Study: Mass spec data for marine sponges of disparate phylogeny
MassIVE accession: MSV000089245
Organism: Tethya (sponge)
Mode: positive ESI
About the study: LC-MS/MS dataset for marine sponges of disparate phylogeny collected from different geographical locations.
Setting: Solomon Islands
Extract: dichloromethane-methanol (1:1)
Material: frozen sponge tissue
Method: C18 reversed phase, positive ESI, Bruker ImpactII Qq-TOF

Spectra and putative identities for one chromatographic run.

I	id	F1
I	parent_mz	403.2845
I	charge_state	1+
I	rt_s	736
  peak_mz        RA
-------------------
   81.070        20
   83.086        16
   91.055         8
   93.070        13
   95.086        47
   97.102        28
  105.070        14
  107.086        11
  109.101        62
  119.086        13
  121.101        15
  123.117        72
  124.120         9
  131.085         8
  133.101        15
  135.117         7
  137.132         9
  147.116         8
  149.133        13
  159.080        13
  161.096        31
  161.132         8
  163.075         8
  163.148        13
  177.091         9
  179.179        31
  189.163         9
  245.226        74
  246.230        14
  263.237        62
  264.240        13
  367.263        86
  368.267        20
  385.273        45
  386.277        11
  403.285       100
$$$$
Ion formula C25H39O4+; adduct and structure open.
Annotated peaks: m/z 81.070 C6H9+ | m/z 83.086 C6H11+ | m/z 91.055 C7H7+ | m/z 93.070 C7H9+ | m/z 95.086 C7H11+ | m/z 97.102 C7H13+ | m/z 105.070 C8H9+ | m/z 107.086 C8H11+ | m/z 109.101 C8H13+ | m/z 119.086 C9H11+ | m/z 131.085 C10H11+ | m/z 133.101 C10H13+ | m/z 147.116 C11H15+ | m/z 149.133 C11H17+ | m/z 159.080 C11H11O+ | m/z 161.096 C11H13O+ | m/z 161.132 C12H17+ | m/z 163.075 C10H11O2+ | m/z 163.148 C12H19+ | m/z 177.091 C11H13O2+ | m/z 179.179 C13H23+ | m/z 189.163 C14H21+ | m/z 245.226 C18H29+ | m/z 263.237 C18H31O+ | m/z 367.263 C25H35O2+ (2 H2O lost) | m/z 385.273 C25H37O3+ (H2O lost) | m/z 403.285 C25H39O4+ precursor

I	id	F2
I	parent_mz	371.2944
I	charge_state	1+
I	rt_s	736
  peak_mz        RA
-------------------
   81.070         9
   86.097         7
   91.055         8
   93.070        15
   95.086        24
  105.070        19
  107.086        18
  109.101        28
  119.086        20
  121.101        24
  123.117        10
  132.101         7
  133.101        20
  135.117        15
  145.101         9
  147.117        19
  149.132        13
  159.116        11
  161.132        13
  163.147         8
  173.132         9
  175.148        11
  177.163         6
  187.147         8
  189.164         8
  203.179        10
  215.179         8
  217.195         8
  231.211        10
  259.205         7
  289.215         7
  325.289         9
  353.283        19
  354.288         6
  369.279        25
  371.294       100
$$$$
The ion is best explained as C25H39O2+.
Annotated peaks: m/z 81.070 C6H9+ | m/z 91.055 C7H7+ | m/z 93.070 C7H9+ | m/z 95.086 C7H11+ | m/z 105.070 C8H9+ | m/z 107.086 C8H11+ | m/z 109.101 C8H13+ | m/z 119.086 C9H11+ | m/z 133.101 C10H13+ | m/z 145.101 C11H13+ | m/z 147.117 C11H15+ | m/z 149.132 C11H17+ | m/z 159.116 C12H15+ | m/z 161.132 C12H17+ | m/z 163.147 C12H19+ | m/z 173.132 C13H17+ | m/z 175.148 C13H19+ | m/z 177.163 C13H21+ | m/z 187.147 C14H19+ | m/z 189.164 C14H21+ | m/z 203.179 C15H23+ | m/z 215.179 C16H23+ | m/z 217.195 C16H25+ | m/z 231.211 C17H27+ | m/z 259.205 C18H27O+ | m/z 289.215 C19H29O2+ (C6H10 lost) | m/z 325.289 C24H37+ (CH2O2 lost) | m/z 353.283 C25H37O+ (H2O lost) | m/z 371.294 C25H39O2+ precursor

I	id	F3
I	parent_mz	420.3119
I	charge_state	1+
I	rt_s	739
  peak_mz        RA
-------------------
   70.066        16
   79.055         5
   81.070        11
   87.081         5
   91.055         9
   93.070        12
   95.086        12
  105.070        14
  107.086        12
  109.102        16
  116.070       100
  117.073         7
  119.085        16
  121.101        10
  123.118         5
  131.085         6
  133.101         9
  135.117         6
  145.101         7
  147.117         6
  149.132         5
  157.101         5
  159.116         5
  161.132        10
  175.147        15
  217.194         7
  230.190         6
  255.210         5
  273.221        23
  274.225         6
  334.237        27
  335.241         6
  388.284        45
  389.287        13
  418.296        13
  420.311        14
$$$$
Ion C25H42NO4+, likely [M+H]+ of C25H41NO4; structure open.
Annotated peaks: m/z 70.066 C4H8N+ | m/z 79.055 C6H7+ | m/z 81.070 C6H9+ | m/z 87.081 C5H11O+ | m/z 91.055 C7H7+ | m/z 93.070 C7H9+ | m/z 95.086 C7H11+ | m/z 105.070 C8H9+ | m/z 107.086 C8H11+ | m/z 109.102 C8H13+ | m/z 116.070 C5H10NO2+ | m/z 119.085 C9H11+ | m/z 131.085 C10H11+ | m/z 133.101 C10H13+ | m/z 145.101 C11H13+ | m/z 147.117 C11H15+ | m/z 149.132 C11H17+ | m/z 157.101 C12H13+ | m/z 159.116 C12H15+ | m/z 161.132 C12H17+ | m/z 175.147 C13H19+ | m/z 217.194 C16H25+ | m/z 230.190 C16H24N+ | m/z 255.210 C19H27+ | m/z 273.221 C19H29O+ | m/z 334.237 C20H32NO3+ (C5H10O lost) | m/z 388.284 C24H38NO3+ (CH4O lost) | m/z 420.311 C25H42NO4+ precursor

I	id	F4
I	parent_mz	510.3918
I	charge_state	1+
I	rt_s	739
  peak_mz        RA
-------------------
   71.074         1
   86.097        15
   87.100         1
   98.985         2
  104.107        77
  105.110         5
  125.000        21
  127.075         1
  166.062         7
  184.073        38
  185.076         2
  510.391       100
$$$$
[M+H]+ of LPC O-18:0, C26H56NO6P; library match, given at the level the spectrum supports.
Annotated peaks: m/z 86.097 C5H12N+ | m/z 98.985 H4O4P+ | m/z 104.107 C5H14NO+ | m/z 125.000 C2H6O4P+ | m/z 166.062 C5H13NO3P+ | m/z 184.073 C5H15NO4P+ | m/z 510.391 C26H57NO6P+ precursor

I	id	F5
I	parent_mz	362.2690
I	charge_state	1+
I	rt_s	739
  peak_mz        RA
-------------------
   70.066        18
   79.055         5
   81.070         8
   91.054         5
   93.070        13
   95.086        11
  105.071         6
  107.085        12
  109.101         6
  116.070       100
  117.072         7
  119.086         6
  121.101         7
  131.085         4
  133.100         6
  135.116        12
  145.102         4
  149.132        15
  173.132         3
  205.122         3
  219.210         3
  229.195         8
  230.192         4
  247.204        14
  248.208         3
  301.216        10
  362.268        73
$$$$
Ion C22H36NO3+, likely [M+H]+ of C22H35NO3; structure open.
Annotated peaks: m/z 70.066 C4H8N+ | m/z 79.055 C6H7+ | m/z 81.070 C6H9+ | m/z 91.054 C7H7+ | m/z 93.070 C7H9+ | m/z 95.086 C7H11+ | m/z 105.071 C8H9+ | m/z 107.085 C8H11+ | m/z 109.101 C8H13+ | m/z 116.070 C5H10NO2+ | m/z 119.086 C9H11+ | m/z 133.100 C10H13+ | m/z 149.132 C11H17+ | m/z 229.195 C17H25+ | m/z 230.192 C16H24N+ | m/z 247.204 C17H27O+ | m/z 301.216 C20H29O2+ (C2H7NO lost) | m/z 362.268 C22H36NO3+ precursor

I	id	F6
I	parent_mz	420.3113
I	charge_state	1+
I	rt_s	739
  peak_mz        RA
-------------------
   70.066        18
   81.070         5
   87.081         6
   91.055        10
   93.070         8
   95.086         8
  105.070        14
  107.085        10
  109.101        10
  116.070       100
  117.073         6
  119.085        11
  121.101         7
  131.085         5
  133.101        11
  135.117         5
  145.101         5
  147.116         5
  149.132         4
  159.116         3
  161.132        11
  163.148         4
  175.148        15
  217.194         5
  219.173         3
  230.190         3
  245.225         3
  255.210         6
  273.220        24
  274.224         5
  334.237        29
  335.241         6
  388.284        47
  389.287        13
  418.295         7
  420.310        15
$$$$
Ion C25H42NO4+, likely [M+H]+ of C25H41NO4; structure open.
Annotated peaks: m/z 70.066 C4H8N+ | m/z 81.070 C6H9+ | m/z 87.081 C5H11O+ | m/z 91.055 C7H7+ | m/z 93.070 C7H9+ | m/z 95.086 C7H11+ | m/z 105.070 C8H9+ | m/z 107.085 C8H11+ | m/z 109.101 C8H13+ | m/z 116.070 C5H10NO2+ | m/z 119.085 C9H11+ | m/z 131.085 C10H11+ | m/z 133.101 C10H13+ | m/z 145.101 C11H13+ | m/z 147.116 C11H15+ | m/z 161.132 C12H17+ | m/z 175.148 C13H19+ | m/z 217.194 C16H25+ | m/z 255.210 C19H27+ | m/z 273.220 C19H29O+ | m/z 334.237 C20H32NO3+ (C5H10O lost) | m/z 388.284 C24H38NO3+ (CH4O lost) | m/z 420.310 C25H42NO4+ precursor

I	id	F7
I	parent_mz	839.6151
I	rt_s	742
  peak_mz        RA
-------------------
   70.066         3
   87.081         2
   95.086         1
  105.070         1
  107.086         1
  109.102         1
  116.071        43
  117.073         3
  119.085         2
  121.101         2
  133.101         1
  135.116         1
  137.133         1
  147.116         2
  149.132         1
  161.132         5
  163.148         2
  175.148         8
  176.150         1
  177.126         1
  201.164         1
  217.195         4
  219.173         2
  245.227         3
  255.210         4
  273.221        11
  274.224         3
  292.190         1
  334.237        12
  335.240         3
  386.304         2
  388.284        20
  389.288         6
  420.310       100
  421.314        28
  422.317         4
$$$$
Unknown.

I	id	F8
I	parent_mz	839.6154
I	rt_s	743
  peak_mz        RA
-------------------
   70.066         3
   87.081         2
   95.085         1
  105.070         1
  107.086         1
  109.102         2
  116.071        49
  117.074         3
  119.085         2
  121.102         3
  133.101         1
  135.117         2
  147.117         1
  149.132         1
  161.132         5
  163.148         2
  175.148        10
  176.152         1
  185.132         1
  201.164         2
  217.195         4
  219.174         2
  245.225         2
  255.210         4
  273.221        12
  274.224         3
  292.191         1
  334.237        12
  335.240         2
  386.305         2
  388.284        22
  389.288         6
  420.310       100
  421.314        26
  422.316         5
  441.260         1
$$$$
Not annotated.

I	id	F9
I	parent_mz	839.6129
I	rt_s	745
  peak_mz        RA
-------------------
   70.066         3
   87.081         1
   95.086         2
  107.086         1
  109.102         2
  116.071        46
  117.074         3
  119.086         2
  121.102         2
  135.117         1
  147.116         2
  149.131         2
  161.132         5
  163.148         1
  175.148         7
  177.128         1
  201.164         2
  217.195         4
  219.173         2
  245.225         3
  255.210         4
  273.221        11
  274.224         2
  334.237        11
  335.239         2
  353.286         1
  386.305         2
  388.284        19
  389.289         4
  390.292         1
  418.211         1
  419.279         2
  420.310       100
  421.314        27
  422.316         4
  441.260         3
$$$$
Not annotated.

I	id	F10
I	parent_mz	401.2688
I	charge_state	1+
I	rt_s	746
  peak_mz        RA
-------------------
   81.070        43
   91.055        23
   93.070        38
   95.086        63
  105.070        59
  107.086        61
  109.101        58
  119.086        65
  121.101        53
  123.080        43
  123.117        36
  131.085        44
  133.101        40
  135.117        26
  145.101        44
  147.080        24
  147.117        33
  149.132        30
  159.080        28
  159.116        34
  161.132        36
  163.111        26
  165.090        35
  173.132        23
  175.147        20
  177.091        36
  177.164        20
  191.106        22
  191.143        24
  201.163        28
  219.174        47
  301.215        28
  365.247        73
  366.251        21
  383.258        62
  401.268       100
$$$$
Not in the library, but it fragments like terpestacin (CC1=CCC2(C)C(=O)C(=O)C(=C(C)CO)C2CCC(C)C(O)CCC(C)=CCC1) offset by -2.0157 = -H2. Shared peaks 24, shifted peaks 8. That gives C25H36O4 ([M+H]+). Treat the relationship as a lead only.
Annotated peaks: m/z 81.070 C6H9+ | m/z 91.055 C7H7+ | m/z 93.070 C7H9+ | m/z 95.086 C7H11+ | m/z 105.070 C8H9+ | m/z 107.086 C8H11+ | m/z 109.101 C8H13+ | m/z 119.086 C9H11+ | m/z 123.080 C8H11O+ | m/z 131.085 C10H11+ | m/z 133.101 C10H13+ | m/z 145.101 C11H13+ | m/z 147.080 C10H11O+ | m/z 147.117 C11H15+ | m/z 149.132 C11H17+ | m/z 159.080 C11H11O+ | m/z 159.116 C12H15+ | m/z 161.132 C12H17+ | m/z 173.132 C13H17+ | m/z 177.091 C11H13O2+ | m/z 365.247 C25H33O2+ (2 H2O lost) | m/z 383.258 C25H35O3+ (H2O lost) | m/z 401.268 C25H37O4+ precursor

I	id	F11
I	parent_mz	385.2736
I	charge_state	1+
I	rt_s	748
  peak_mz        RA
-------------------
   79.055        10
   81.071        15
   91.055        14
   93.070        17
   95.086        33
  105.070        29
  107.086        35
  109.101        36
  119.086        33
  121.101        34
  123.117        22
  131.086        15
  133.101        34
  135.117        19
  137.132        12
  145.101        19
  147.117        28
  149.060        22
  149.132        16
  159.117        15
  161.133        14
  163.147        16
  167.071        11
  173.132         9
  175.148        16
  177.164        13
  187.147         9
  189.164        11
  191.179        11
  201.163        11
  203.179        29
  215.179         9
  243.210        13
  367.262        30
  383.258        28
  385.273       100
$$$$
Ion formula C25H37O3+; adduct and structure open. Likely class: Prenol lipids.
Annotated peaks: m/z 79.055 C6H7+ | m/z 81.071 C6H9+ | m/z 91.055 C7H7+ | m/z 93.070 C7H9+ | m/z 95.086 C7H11+ | m/z 105.070 C8H9+ | m/z 107.086 C8H11+ | m/z 109.101 C8H13+ | m/z 119.086 C9H11+ | m/z 131.086 C10H11+ | m/z 133.101 C10H13+ | m/z 145.101 C11H13+ | m/z 147.117 C11H15+ | m/z 149.060 C9H9O2+ | m/z 149.132 C11H17+ | m/z 159.117 C12H15+ | m/z 161.133 C12H17+ | m/z 163.147 C12H19+ | m/z 167.071 C9H11O3+ | m/z 173.132 C13H17+ | m/z 175.148 C13H19+ | m/z 177.164 C13H21+ | m/z 187.147 C14H19+ | m/z 189.164 C14H21+ | m/z 191.179 C14H23+ | m/z 201.163 C15H21+ | m/z 203.179 C15H23+ | m/z 215.179 C16H23+ | m/z 243.210 C18H27+ | m/z 367.262 C25H35O2+ (H2O lost) | m/z 385.273 C25H37O3+ precursor

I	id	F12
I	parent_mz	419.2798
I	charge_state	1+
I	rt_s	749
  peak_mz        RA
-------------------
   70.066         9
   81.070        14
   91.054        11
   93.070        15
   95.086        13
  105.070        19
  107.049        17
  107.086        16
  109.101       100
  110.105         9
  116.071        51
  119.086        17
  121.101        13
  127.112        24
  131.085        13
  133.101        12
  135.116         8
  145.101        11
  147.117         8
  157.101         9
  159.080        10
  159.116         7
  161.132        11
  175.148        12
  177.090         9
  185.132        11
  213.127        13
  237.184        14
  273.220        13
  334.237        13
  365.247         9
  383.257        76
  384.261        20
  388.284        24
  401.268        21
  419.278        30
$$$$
Ion formula C25H39O5+; adduct and structure open. Likely class: Prenol lipids.
Annotated peaks: m/z 81.070 C6H9+ | m/z 91.054 C7H7+ | m/z 93.070 C7H9+ | m/z 95.086 C7H11+ | m/z 105.070 C8H9+ | m/z 107.049 C7H7O+ | m/z 107.086 C8H11+ | m/z 109.101 C8H13+ | m/z 119.086 C9H11+ | m/z 127.112 C8H15O+ | m/z 131.085 C10H11+ | m/z 133.101 C10H13+ | m/z 145.101 C11H13+ | m/z 147.117 C11H15+ | m/z 157.101 C12H13+ | m/z 159.080 C11H11O+ | m/z 159.116 C12H15+ | m/z 161.132 C12H17+ | m/z 175.148 C13H19+ | m/z 177.090 C11H13O2+ | m/z 185.132 C14H17+ | m/z 213.127 C15H17O+ | m/z 237.184 C15H25O2+ | m/z 273.220 C19H29O+ | m/z 365.247 C25H33O2+ (3 H2O lost) | m/z 383.257 C25H35O3+ (2 H2O lost) | m/z 401.268 C25H37O4+ (H2O lost) | m/z 419.278 C25H39O5+ precursor

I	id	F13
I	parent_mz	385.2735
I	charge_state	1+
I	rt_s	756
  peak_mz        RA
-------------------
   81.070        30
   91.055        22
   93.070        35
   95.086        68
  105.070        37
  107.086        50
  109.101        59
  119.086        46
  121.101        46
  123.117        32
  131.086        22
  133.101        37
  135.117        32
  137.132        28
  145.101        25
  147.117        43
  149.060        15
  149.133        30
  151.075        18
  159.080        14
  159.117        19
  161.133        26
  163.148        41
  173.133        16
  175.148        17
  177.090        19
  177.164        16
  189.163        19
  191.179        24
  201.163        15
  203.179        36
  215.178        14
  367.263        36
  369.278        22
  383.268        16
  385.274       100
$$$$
Ion formula C25H37O3+; adduct and structure open.
Annotated peaks: m/z 81.070 C6H9+ | m/z 91.055 C7H7+ | m/z 93.070 C7H9+ | m/z 95.086 C7H11+ | m/z 105.070 C8H9+ | m/z 107.086 C8H11+ | m/z 109.101 C8H13+ | m/z 119.086 C9H11+ | m/z 131.086 C10H11+ | m/z 133.101 C10H13+ | m/z 145.101 C11H13+ | m/z 147.117 C11H15+ | m/z 149.060 C9H9O2+ | m/z 149.133 C11H17+ | m/z 151.075 C9H11O2+ | m/z 159.080 C11H11O+ | m/z 159.117 C12H15+ | m/z 161.133 C12H17+ | m/z 163.148 C12H19+ | m/z 173.133 C13H17+ | m/z 175.148 C13H19+ | m/z 177.090 C11H13O2+ | m/z 177.164 C13H21+ | m/z 189.163 C14H21+ | m/z 191.179 C14H23+ | m/z 201.163 C15H21+ | m/z 203.179 C15H23+ | m/z 215.178 C16H23+ | m/z 367.263 C25H35O2+ (H2O lost)

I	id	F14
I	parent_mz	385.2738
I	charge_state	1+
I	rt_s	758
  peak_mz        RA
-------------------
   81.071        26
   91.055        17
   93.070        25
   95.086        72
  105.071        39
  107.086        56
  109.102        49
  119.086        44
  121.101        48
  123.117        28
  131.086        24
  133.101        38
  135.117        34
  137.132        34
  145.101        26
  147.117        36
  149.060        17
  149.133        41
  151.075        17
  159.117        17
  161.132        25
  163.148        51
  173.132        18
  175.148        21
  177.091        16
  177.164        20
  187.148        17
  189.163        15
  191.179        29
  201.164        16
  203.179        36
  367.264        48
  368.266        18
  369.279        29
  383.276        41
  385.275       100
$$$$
Ion formula C25H37O3+; adduct and structure open.
Annotated peaks: m/z 81.071 C6H9+ | m/z 91.055 C7H7+ | m/z 93.070 C7H9+ | m/z 95.086 C7H11+ | m/z 105.071 C8H9+ | m/z 107.086 C8H11+ | m/z 109.102 C8H13+ | m/z 119.086 C9H11+ | m/z 131.086 C10H11+ | m/z 133.101 C10H13+ | m/z 145.101 C11H13+ | m/z 147.117 C11H15+ | m/z 149.060 C9H9O2+ | m/z 149.133 C11H17+ | m/z 151.075 C9H11O2+ | m/z 159.117 C12H15+ | m/z 161.132 C12H17+ | m/z 163.148 C12H19+ | m/z 173.132 C13H17+ | m/z 175.148 C13H19+ | m/z 177.091 C11H13O2+ | m/z 177.164 C13H21+ | m/z 187.148 C14H19+ | m/z 189.163 C14H21+ | m/z 191.179 C14H23+ | m/z 201.164 C15H21+ | m/z 203.179 C15H23+ | m/z 367.264 C25H35O2+ (H2O lost) | m/z 385.275 C25H37O3+ precursor

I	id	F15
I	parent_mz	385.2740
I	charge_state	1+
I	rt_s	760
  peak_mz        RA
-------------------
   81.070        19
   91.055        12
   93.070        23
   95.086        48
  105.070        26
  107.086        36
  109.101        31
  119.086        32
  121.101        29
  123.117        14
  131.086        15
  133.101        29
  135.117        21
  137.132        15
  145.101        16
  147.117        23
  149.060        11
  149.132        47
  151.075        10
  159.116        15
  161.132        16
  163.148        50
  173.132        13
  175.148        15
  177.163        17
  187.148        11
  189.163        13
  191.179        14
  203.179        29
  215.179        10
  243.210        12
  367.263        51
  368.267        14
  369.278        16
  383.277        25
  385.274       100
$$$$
Ion formula C25H37O3+; adduct and structure open.
Annotated peaks: m/z 81.070 C6H9+ | m/z 91.055 C7H7+ | m/z 93.070 C7H9+ | m/z 95.086 C7H11+ | m/z 105.070 C8H9+ | m/z 107.086 C8H11+ | m/z 109.101 C8H13+ | m/z 119.086 C9H11+ | m/z 131.086 C10H11+ | m/z 133.101 C10H13+ | m/z 145.101 C11H13+ | m/z 147.117 C11H15+ | m/z 149.060 C9H9O2+ | m/z 149.132 C11H17+ | m/z 151.075 C9H11O2+ | m/z 159.116 C12H15+ | m/z 161.132 C12H17+ | m/z 163.148 C12H19+ | m/z 173.132 C13H17+ | m/z 175.148 C13H19+ | m/z 177.163 C13H21+ | m/z 187.148 C14H19+ | m/z 189.163 C14H21+ | m/z 191.179 C14H23+ | m/z 203.179 C15H23+ | m/z 215.179 C16H23+ | m/z 243.210 C18H27+ | m/z 367.263 C25H35O2+ (H2O lost) | m/z 385.274 C25H37O3+ precursor

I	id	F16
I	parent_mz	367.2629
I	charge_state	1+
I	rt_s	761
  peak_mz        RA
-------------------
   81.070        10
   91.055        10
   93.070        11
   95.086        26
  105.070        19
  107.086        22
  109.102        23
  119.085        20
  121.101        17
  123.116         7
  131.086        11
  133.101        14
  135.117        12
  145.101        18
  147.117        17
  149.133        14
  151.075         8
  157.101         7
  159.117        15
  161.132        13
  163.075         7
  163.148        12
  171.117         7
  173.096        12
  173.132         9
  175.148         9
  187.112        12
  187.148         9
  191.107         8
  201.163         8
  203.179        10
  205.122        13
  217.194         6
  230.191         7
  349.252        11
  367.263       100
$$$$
Ion formula C25H35O2+; adduct and structure open.
Annotated peaks: m/z 81.070 C6H9+ | m/z 91.055 C7H7+ | m/z 93.070 C7H9+ | m/z 95.086 C7H11+ | m/z 105.070 C8H9+ | m/z 107.086 C8H11+ | m/z 109.102 C8H13+ | m/z 119.085 C9H11+ | m/z 131.086 C10H11+ | m/z 133.101 C10H13+ | m/z 145.101 C11H13+ | m/z 147.117 C11H15+ | m/z 149.133 C11H17+ | m/z 151.075 C9H11O2+ | m/z 157.101 C12H13+ | m/z 159.117 C12H15+ | m/z 161.132 C12H17+ | m/z 163.075 C10H11O2+ | m/z 163.148 C12H19+ | m/z 171.117 C13H15+ | m/z 173.096 C12H13O+ | m/z 173.132 C13H17+ | m/z 175.148 C13H19+ | m/z 187.112 C13H15O+ | m/z 187.148 C14H19+ | m/z 191.107 C12H15O2+ | m/z 201.163 C15H21+ | m/z 203.179 C15H23+ | m/z 205.122 C13H17O2+ | m/z 217.194 C16H25+ | m/z 349.252 C25H33O+ (H2O lost) | m/z 367.263 C25H35O2+ precursor

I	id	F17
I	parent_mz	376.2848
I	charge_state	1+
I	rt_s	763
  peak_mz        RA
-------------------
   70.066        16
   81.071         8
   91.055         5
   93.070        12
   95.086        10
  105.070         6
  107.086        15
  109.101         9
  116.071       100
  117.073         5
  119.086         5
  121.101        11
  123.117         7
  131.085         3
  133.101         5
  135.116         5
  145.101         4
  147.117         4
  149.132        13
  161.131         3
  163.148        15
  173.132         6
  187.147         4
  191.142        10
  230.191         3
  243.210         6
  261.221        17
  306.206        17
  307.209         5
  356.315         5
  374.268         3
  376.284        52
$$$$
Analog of FA 18:3 amide of leucine; mass difference -16.0313, -CH4. (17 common, 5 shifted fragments) Likely C23H37NO3, observed as [M+H]+. The link is tentative.
Annotated peaks: m/z 70.066 C4H8N+ | m/z 81.071 C6H9+ | m/z 91.055 C7H7+ | m/z 93.070 C7H9+ | m/z 95.086 C7H11+ | m/z 105.070 C8H9+ | m/z 107.086 C8H11+ | m/z 109.101 C8H13+ | m/z 116.071 C5H10NO2+ | m/z 119.086 C9H11+ | m/z 131.085 C10H11+ | m/z 133.101 C10H13+ | m/z 145.101 C11H13+ | m/z 147.117 C11H15+ | m/z 149.132 C11H17+ | m/z 161.131 C12H17+ | m/z 163.148 C12H19+ | m/z 173.132 C13H17+ | m/z 187.147 C14H19+ | m/z 243.210 C18H27+ | m/z 261.221 C18H29O+ | m/z 376.284 C23H38NO3+ precursor

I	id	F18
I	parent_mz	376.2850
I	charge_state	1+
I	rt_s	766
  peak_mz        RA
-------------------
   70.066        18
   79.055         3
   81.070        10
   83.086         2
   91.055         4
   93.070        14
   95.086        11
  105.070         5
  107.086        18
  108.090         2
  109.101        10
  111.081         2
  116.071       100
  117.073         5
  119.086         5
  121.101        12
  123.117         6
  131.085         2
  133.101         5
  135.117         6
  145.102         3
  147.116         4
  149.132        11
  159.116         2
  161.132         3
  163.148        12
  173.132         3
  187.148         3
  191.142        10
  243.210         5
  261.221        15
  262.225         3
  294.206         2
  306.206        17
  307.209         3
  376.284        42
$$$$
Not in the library, but it fragments like FA 18:3 amide of leucine offset by -16.0313 = -CH4. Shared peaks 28, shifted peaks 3. Formula C23H37NO3, [M+H]+. The formula is firmer than the structure.
Annotated peaks: m/z 70.066 C4H8N+ | m/z 79.055 C6H7+ | m/z 81.070 C6H9+ | m/z 91.055 C7H7+ | m/z 93.070 C7H9+ | m/z 95.086 C7H11+ | m/z 105.070 C8H9+ | m/z 107.086 C8H11+ | m/z 109.101 C8H13+ | m/z 116.071 C5H10NO2+ | m/z 119.086 C9H11+ | m/z 131.085 C10H11+ | m/z 133.101 C10H13+ | m/z 145.102 C11H13+ | m/z 147.116 C11H15+ | m/z 149.132 C11H17+ | m/z 159.116 C12H15+ | m/z 161.132 C12H17+ | m/z 163.148 C12H19+ | m/z 173.132 C13H17+ | m/z 187.148 C14H19+ | m/z 243.210 C18H27+ | m/z 261.221 C18H29O+ | m/z 376.284 C23H38NO3+ precursor
